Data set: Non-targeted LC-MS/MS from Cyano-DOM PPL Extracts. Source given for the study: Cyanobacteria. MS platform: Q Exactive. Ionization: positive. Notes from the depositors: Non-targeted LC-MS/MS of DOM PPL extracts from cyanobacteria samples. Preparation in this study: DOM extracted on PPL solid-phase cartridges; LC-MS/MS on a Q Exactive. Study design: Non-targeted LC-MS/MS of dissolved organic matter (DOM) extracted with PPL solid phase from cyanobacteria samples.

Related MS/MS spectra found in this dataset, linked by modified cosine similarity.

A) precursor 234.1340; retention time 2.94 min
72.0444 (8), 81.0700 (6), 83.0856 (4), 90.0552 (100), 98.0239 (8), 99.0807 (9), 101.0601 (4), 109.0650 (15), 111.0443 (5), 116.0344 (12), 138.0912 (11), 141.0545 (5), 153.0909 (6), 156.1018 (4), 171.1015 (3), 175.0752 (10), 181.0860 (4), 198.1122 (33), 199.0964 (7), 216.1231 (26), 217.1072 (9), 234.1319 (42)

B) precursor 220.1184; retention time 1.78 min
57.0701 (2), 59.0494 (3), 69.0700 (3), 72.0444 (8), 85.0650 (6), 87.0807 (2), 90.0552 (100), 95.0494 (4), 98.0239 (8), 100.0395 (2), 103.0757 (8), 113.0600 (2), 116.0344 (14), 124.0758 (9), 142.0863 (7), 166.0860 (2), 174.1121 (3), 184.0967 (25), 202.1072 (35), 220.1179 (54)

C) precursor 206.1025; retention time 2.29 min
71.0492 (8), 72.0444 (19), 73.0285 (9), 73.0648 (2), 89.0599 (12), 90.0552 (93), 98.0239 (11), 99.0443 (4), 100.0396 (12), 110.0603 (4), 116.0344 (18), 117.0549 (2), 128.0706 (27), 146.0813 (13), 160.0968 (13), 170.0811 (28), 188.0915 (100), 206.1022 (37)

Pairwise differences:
B - C: 14.0159 (+CH2)
A - B: 14.0156 (+CH2)

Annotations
B: C9H17NO5, seen as [M+H]+. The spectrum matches pantothenic acid, CC(C)(CO)C(O)C(=O)NCCC(=O)O (MSI level 2).
C: C8H16NO5+; most likely C8H15NO5 as [M+H]+. No structure assigned.
A: Fragments: 216.1231 C10H18NO4+, 198.1122 C10H16NO3+, 90.0552 C3H8NO2+. Ion formula C10H20NO5+; adduct and structure open. Confidence 1.00.
